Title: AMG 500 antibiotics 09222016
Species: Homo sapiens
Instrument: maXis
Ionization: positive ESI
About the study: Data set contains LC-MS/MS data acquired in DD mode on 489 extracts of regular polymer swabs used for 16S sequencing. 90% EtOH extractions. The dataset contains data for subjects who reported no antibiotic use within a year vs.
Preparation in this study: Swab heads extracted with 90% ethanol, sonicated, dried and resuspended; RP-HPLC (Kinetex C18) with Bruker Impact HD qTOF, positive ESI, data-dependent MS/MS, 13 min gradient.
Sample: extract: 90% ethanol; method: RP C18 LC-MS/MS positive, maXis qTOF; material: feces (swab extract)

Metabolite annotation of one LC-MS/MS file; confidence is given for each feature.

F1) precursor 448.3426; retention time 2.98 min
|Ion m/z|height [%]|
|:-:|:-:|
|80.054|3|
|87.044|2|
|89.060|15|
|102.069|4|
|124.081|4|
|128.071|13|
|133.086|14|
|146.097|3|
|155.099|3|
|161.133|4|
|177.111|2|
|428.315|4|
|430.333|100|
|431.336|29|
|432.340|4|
Composition C27H46NO4+; not identified further.
Annotated peaks: 430.333: C27H44NO3+ (H2O lost); 161.133: C12H17+; 128.071: C6H10NO2+

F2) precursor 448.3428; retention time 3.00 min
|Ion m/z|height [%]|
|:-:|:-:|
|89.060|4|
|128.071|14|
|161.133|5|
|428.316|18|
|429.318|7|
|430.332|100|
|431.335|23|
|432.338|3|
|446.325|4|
Composition C27H46NO4+; not identified further.
Annotated peaks: 430.332: C27H44NO3+ (H2O lost); 161.133: C12H17+; 128.071: C6H10NO2+

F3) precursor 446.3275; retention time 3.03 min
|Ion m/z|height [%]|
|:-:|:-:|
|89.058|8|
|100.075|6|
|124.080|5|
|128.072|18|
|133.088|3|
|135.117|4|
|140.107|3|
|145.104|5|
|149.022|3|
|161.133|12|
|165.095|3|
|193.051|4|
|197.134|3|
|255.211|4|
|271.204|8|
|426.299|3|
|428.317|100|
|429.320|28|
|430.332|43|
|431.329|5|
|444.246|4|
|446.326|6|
Composition C27H44NO4+; not identified further.
Annotated peaks: 446.326: precursor; 428.317: C27H42NO3+ (H2O lost); 255.211: C19H27+; 161.133: C12H17+; 100.075: C5H10NO+

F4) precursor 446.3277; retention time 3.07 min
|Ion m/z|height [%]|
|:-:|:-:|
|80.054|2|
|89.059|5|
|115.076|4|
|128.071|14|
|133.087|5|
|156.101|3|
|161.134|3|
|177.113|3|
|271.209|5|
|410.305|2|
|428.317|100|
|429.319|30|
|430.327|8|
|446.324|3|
Composition C27H44NO4+; not identified further.
Annotated peaks: 446.324: precursor; 428.317: C27H42NO3+ (H2O lost); 128.071: C6H10NO2+; 115.076: C6H11O2+

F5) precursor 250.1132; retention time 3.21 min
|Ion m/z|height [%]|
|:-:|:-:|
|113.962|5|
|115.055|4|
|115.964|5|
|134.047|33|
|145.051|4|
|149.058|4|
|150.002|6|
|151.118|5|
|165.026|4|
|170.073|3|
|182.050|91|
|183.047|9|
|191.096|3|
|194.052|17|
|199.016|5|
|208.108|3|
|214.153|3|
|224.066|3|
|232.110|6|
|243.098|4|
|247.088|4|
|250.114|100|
No confident match or formula.

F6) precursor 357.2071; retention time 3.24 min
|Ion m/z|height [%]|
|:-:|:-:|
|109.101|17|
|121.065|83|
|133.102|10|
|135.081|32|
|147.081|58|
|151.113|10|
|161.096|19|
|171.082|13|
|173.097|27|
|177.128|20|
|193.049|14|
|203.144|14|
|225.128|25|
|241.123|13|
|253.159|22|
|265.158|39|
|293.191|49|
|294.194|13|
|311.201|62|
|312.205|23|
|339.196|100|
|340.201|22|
Composition C22H29O4+; not identified further.
Annotated peaks: 339.196: C22H27O3+ (H2O lost); 311.201: C21H27O2+ (CH2O2 lost); 265.158: C19H21O+ (C3H8O3 lost); 253.159: C18H21O+; 225.128: C16H17O+; 203.144: C14H19O+; 193.049: C10H9O4+; 177.128: C12H17O+; 173.097: C12H13O+; 161.096: C11H13O+; 147.081: C10H11O+; 135.081: C9H11O+; 133.102: C10H13+; 121.065: C8H9O+; 109.101: C8H13+

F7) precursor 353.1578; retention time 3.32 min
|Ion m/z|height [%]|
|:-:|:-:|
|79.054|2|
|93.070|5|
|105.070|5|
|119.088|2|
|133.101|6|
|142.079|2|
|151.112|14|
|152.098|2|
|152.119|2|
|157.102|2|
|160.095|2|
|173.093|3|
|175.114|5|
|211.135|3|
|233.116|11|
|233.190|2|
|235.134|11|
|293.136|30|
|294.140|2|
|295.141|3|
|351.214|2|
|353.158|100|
C16H26NaO7+; most likely C16H26O7 as [M+Na]+. No structure assigned.
Annotated peaks: 353.158: precursor; 293.136: C14H22NaO5+ (C2H4O2 lost); 233.116: C14H17O3+; 173.093: C10H14NaO+; 157.102: C12H13+; 151.112: C10H15O+; 133.101: C10H13+; 105.070: C8H9+; 93.070: C7H9+; 79.054: C6H7+

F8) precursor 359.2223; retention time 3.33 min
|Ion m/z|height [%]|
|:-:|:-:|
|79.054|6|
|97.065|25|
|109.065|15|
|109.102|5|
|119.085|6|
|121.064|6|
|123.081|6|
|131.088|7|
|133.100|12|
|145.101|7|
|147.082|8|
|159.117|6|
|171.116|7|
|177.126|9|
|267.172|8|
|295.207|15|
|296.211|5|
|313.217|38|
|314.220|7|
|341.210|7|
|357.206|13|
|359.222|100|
C22H31O4+; most likely C22H30O4 as [M+H]+. No structure assigned. Class: Steroids and steroid derivatives.
Annotated peaks: 359.222: precursor; 341.210: C22H29O3+ (H2O lost); 313.217: C21H29O2+ (CH2O2 lost); 171.116: C13H15+; 159.117: C12H15+; 145.101: C11H13+; 133.100: C10H13+; 123.081: C8H11O+; 121.064: C8H9O+; 119.085: C9H11+; 109.102: C8H13+; 109.065: C7H9O+; 97.065: C6H9O+; 79.054: C6H7+
Ranked candidates for C22H30O4 [M+H]+: 4% CC(=O)C1(OC=O)CCC2C3CCC4=CC(=O)CCC4(C)C3CCC21C; 4% CC1CC2C3CCC4=CC(=O)CCC4(C)C3CCC2(C)C1C(=O)C(=O)O; 3% 3-hydroxy-9-oxo-9,10-seco-23,24-bisnor-1,3,5-cholatrienoate, Cc1ccc(O)cc1CCC1C(=O)CCC2(C)C(C(C)C(=O)O)CCC12; 3% CC(C(=O)O)C1CCC2C3CCC4=CC(=O)CCC4(C)C3CC(=O)C12C (in silico); 86% something else

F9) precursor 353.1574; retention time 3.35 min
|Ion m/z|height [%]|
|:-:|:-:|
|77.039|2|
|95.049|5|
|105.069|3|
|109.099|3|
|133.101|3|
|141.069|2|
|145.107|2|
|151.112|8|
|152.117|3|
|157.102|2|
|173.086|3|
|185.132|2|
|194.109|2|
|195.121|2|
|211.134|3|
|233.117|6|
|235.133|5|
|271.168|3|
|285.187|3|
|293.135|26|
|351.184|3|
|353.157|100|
C16H26NaO7+; most likely C16H26O7 as [M+Na]+. No structure assigned.
Annotated peaks: 353.157: precursor; 293.135: C14H22NaO5+ (C2H4O2 lost); 235.133: C14H19O3+; 233.117: C14H17O3+; 185.132: C14H17+; 151.112: C10H15O+; 141.069: C11H9+; 133.101: C10H13+; 95.049: C6H7O+; 77.039: C6H5+

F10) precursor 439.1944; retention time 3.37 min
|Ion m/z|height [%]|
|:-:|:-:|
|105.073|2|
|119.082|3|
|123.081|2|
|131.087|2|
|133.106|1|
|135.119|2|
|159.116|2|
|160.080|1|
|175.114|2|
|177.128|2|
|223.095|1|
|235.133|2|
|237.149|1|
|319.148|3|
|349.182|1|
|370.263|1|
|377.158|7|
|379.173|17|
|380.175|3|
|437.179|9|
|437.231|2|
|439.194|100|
Composition C20H32NaO9+; not identified further.
Annotated peaks: 439.194: precursor; 379.173: C18H28NaO7+ (C2H4O2 lost); 377.158: C18H26NaO7+ (C2H6O2 lost); 237.149: C14H21O3+; 235.133: C14H19O3+; 223.095: C10H16NaO4+; 177.128: C12H17O+; 159.116: C12H15+; 123.081: C8H11O+

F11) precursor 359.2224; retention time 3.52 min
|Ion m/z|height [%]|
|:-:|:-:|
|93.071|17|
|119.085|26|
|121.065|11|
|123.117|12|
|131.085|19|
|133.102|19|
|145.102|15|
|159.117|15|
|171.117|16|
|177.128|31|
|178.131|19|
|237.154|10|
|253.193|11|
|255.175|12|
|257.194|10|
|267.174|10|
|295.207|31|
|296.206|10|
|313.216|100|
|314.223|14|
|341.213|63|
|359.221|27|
C22H31O4+; most likely C22H30O4 as [M+H]+. No structure assigned.
Annotated peaks: 359.221: precursor; 313.216: C21H29O2+ (CH2O2 lost); 267.174: C19H23O+ (C3H8O3 lost); 255.175: C18H23O+; 177.128: C12H17O+; 171.117: C13H15+; 159.117: C12H15+; 145.102: C11H13+; 131.085: C10H11+; 123.117: C9H15+; 121.065: C8H9O+; 119.085: C9H11+; 93.071: C7H9+
Ranked candidates for C22H30O4 [M+H]+: 15% CC(=O)C1CCC2C3CCC4=CC(=O)CCC4(C)C3C(OC=O)CC12C; 6% CC(=O)C1CCC2C3CCC4=CC(=O)CC(C(=O)O)C4(C)C3CCC12C; 5% 3-hydroxy-9-oxo-9,10-seco-23,24-bisnor-1,3,5-cholatrienoate, Cc1ccc(O)cc1CCC1C(=O)CCC2(C)C(C(C)C(=O)O)CCC12; 74% something else

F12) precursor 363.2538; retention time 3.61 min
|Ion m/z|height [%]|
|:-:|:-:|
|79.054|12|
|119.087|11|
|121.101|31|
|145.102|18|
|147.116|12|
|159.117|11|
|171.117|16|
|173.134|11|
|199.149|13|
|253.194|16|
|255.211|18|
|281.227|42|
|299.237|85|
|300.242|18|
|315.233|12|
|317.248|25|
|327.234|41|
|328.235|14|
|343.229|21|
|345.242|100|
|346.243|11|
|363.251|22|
C22H35O4+; most likely C22H34O4 as [M+H]+. No structure assigned.
Annotated peaks: 363.251: precursor; 345.242: C22H33O3+ (H2O lost); 317.248: C21H33O2+ (CH2O2 lost); 299.237: C21H31O+ (CH2O2 + H2O lost); 255.211: C19H27+; 171.117: C13H15+; 159.117: C12H15+; 147.116: C11H15+; 145.102: C11H13+; 121.101: C9H13+; 119.087: C9H11+; 79.054: C6H7+

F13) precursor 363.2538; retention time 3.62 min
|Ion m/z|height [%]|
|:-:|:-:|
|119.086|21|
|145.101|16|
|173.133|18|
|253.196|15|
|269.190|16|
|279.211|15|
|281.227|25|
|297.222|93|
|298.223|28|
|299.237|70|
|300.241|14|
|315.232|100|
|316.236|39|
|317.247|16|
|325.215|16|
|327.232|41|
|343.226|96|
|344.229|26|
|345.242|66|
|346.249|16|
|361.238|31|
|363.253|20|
Composition C22H35O4+; not identified further.
Annotated peaks: 363.253: precursor; 346.249: C22H34O3+•; 345.242: C22H33O3+ (H2O lost); 327.232: C22H31O2+ (2 H2O lost); 317.247: C21H33O2+ (CH2O2 lost); 315.232: C21H31O2+ (CH4O2 lost); 299.237: C21H31O+ (CH2O2 + H2O lost); 297.222: C21H29O+ (CH6O3 lost); 281.227: C21H29+ (CH6O4 lost); 279.211: C21H27+ (CH8O4 lost); 269.190: C19H25O+ (C3H10O3 lost); 253.196: C19H25+; 173.133: C13H17+; 145.101: C11H13+; 119.086: C9H11+

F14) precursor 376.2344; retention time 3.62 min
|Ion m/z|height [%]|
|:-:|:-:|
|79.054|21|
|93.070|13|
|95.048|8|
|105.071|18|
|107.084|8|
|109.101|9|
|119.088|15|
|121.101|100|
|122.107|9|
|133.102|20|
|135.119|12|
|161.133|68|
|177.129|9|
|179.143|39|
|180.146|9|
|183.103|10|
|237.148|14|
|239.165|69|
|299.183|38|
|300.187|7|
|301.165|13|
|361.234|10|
C18H34NO7+; most likely C18H30O7 as [M+NH4]+. No structure assigned.
Annotated peaks: 301.165: C15H25O6+ (C3H9NO lost); 179.143: C12H19O+; 161.133: C12H17+; 133.102: C10H13+; 121.101: C9H13+; 109.101: C8H13+; 105.071: C8H9+; 93.070: C7H9+; 79.054: C6H7+

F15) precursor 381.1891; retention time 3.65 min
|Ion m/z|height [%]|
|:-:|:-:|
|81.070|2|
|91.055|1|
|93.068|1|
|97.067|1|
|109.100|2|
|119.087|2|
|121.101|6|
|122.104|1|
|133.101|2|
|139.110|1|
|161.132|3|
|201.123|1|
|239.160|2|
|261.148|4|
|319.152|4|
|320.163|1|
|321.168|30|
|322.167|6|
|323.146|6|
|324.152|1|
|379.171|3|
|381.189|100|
C18H30NaO7+; most likely C18H30O7 as [M+Na]+. No structure assigned. Class: Carboxylic acids and derivatives.
Annotated peaks: 381.189: precursor; 323.146: C15H24NaO6+ (C3H6O lost); 321.168: C16H26NaO5+ (C2H4O2 lost); 319.152: C16H24NaO5+ (C2H6O2 lost); 261.148: C16H21O3+; 161.132: C12H17+; 139.110: C7H16NaO+; 133.101: C10H13+; 121.101: C9H13+; 109.100: C8H13+; 91.055: C7H7+; 81.070: C6H9+
Ranked candidates for C18H30O7 [M+Na]+: 18% 2-[6-(2,4-diacetyloxybutyl)-3-methyloxan-2-yl]ethyl acetate, CC(=O)OCCC(CC1CCC(C)C(CCOC(C)=O)O1)OC(C)=O; 82% something else

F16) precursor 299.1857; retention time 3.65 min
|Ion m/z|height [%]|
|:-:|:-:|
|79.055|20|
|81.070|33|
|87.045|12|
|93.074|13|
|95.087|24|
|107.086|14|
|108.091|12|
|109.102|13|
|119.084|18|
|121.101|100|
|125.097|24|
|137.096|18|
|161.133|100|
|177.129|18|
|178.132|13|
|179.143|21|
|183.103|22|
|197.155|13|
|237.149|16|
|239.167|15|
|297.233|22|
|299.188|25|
Composition C16H27O5+; not identified further.
Annotated peaks: 299.188: precursor; 237.149: C14H21O3+ (C2H6O2 lost); 197.155: C12H21O2+; 179.143: C12H19O+; 161.133: C12H17+; 137.096: C9H13O+; 125.097: C8H13O+; 121.101: C9H13+; 109.102: C8H13+; 107.086: C8H11+; 81.070: C6H9+; 79.055: C6H7+
Ranked candidates for C16H26O5 [M+H]+: 14% COC1OC(OC(C)=O)C23OCCC2C(C)CCC3C1C; 86% something else

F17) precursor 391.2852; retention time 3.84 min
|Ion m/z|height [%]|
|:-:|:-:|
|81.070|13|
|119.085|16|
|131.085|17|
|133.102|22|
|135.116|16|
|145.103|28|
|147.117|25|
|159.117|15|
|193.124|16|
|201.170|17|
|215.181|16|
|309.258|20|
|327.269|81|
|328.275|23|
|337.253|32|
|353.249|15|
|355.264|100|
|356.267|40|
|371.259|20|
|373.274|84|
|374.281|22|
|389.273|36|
Composition C24H39O4+; not identified further. Class: Steroids and steroid derivatives.
Annotated peaks: 374.281: C24H38O3+•; 373.274: C24H37O3+ (H2O lost); 355.264: C24H35O2+ (2 H2O lost); 337.253: C24H33O+ (3 H2O lost); 328.275: C23H36O+•; 327.269: C23H35O+ (CH2O2 + H2O lost); 309.258: C23H33+ (CH6O4 lost); 159.117: C12H15+; 147.117: C11H15+; 135.116: C10H15+; 133.102: C10H13+; 131.085: C10H11+; 119.085: C9H11+; 81.070: C6H9+

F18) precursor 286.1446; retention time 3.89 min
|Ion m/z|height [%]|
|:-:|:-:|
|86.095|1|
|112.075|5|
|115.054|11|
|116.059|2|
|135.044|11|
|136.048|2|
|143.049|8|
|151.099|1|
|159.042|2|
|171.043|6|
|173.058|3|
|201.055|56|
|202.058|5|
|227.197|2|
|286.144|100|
C17H19NO3, seen as [M+H]+. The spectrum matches Piperine, O=C(C=CC=Cc1ccc2c(c1)OCO2)N1CCCCC1 (MSI level 2).
Annotated peaks: 286.144: precursor; 201.055: C12H9O3+ (*C(=O)C=CC=Cc1ccc2c(c1)OCO2); 171.043: C11H7O2+; 143.049: C10H7O+; 135.044: C8H7O2+; 115.054: C9H7+; 112.075: C6H10NO+ (*C(=O)N1CCCCC1)

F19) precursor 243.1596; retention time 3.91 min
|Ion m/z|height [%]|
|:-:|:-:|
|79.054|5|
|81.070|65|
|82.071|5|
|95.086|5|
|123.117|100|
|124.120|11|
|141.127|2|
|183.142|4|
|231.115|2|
C13H23O4+; most likely C13H22O4 as [M+H]+. No structure assigned.
Annotated peaks: 123.117: C9H15+; 95.086: C7H11+; 81.070: C6H9+; 79.054: C6H7+

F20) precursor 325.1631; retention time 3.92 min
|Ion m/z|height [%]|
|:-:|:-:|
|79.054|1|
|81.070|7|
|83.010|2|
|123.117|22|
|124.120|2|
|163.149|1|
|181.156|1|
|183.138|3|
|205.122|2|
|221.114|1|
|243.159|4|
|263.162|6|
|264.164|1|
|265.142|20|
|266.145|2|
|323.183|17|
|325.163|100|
C15H26NaO6+; most likely C15H26O6 as [M+Na]+. No structure assigned.
Annotated peaks: 325.163: precursor; 265.142: C13H22NaO4+ (C2H4O2 lost); 263.162: C14H24NaO3+ (CH2O3 lost); 243.159: C13H23O4+ (C2H3NaO2 lost); 205.122: C13H17O2+; 183.138: C11H19O2+; 181.156: C10H22NaO+; 163.149: C12H19+; 123.117: C9H15+; 83.010: C2H4NaO2+; 81.070: C6H9+
Ranked candidates for C15H26O6 [M+Na]+: 8% 2,2-bis(acetyloxymethyl)heptyl acetate, CCCCCC(COC(C)=O)(COC(C)=O)COC(C)=O; 8% (3,6-diacetyloxy-2,4-dimethylheptyl) acetate, CC(=O)OCC(C)C(OC(C)=O)C(C)CC(C)OC(C)=O; 84% something else

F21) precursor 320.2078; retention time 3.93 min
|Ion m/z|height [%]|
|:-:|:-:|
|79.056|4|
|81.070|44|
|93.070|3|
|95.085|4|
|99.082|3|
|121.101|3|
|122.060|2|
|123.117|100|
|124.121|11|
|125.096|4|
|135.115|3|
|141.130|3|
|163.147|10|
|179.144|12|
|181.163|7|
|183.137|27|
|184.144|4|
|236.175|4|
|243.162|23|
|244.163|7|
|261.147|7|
C15H30NO6+; most likely C15H26O6 as [M+NH4]+. No structure assigned.
Annotated peaks: 183.137: C11H19O2+; 163.147: C12H19+; 125.096: C8H13O+; 123.117: C9H15+; 95.085: C7H11+; 81.070: C6H9+

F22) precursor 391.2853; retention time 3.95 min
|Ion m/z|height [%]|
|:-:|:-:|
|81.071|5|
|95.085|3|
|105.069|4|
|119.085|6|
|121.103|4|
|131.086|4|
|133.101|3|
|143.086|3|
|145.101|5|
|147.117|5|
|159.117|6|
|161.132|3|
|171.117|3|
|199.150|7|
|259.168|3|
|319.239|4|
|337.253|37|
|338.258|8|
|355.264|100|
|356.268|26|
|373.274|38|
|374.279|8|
Composition C24H39O4+; not identified further. Class: Steroids and steroid derivatives.
Annotated peaks: 373.274: C24H37O3+ (H2O lost); 355.264: C24H35O2+ (2 H2O lost); 337.253: C24H33O+ (3 H2O lost); 159.117: C12H15+; 147.117: C11H15+; 145.101: C11H13+; 131.086: C10H11+; 119.085: C9H11+; 81.071: C6H9+

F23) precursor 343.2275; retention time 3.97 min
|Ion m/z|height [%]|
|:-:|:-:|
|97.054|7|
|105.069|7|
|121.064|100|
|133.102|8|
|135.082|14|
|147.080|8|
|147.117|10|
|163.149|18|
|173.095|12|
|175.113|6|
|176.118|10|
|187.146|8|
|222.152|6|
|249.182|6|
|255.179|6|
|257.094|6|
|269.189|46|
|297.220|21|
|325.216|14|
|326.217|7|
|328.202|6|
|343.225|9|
Composition C22H31O3+; not identified further.
Annotated peaks: 343.225: precursor; 325.216: C22H29O2+ (H2O lost); 163.149: C12H19+; 147.117: C11H15+; 147.080: C10H11O+; 121.064: C8H9O+; 105.069: C8H9+
Ranked candidates for C22H30O3 [M+H]+: 21% Endrisone, CC(=O)C1CCC2C3CC(C)C4=CC(=O)C=CC4(C)C3C(O)CC12C; 11% CC(=O)C1(O)CCC2C3CC(C)C4=CC(=O)C=CC4(C)C3CCC21C; 7% boldenone propionate, CCC(=O)OC1CCC2C3CCC4=CC(=O)C=CC4(C)C3CCC12C; 5% CC(=O)C1C(CO)CC2C3CCC4=CC(=O)C=CC4(C)C3CCC21C; 56% something else

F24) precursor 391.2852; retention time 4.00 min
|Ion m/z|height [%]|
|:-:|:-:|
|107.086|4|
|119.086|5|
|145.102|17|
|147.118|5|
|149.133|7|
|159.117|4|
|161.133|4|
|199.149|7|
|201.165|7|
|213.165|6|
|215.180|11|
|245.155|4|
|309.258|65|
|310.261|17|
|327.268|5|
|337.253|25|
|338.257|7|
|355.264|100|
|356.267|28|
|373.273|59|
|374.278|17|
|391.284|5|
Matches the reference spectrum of 12-Ketolithocholic acid. Formula C24H38O4, ion [M+H]+, structure CC(CCC(=O)O)C1CCC2C3CCC4CC(O)CCC4(C)C3CC(=O)C12C.
Annotated peaks: 391.284: precursor; 373.273: C24H37O3+ (H2O lost); 355.264: C24H35O2+ (2 H2O lost); 337.253: C24H33O+ (3 H2O lost); 327.268: C23H35O+ (CH2O2 + H2O lost); 309.258: C23H33+ (CH6O4 lost); 215.180: C16H23+; 213.165: C16H21+; 201.165: C15H21+; 199.149: C15H19+; 161.133: C12H17+; 159.117: C12H15+; 149.133: C11H17+; 147.118: C11H15+; 145.102: C11H13+; 119.086: C9H11+; 107.086: C8H11+

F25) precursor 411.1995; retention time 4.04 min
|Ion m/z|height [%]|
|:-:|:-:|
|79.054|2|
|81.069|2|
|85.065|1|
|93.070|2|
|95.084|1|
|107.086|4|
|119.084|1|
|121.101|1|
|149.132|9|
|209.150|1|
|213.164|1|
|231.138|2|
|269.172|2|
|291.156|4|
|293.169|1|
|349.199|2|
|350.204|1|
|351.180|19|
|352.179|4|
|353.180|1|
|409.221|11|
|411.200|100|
C19H32NaO8+; most likely C19H32O8 as [M+Na]+. No structure assigned. Class: Carboxylic acids and derivatives.
Annotated peaks: 411.200: precursor; 351.180: C19H27O6+ (H5NaO2 lost); 349.199: C18H30NaO5+ (CH2O3 lost); 291.156: C15H24NaO4+; 269.172: C13H26NaO4+; 213.164: C16H21+; 149.132: C11H17+; 121.101: C9H13+; 107.086: C8H11+; 93.070: C7H9+; 85.065: C5H9O+; 81.069: C6H9+; 79.054: C6H7+
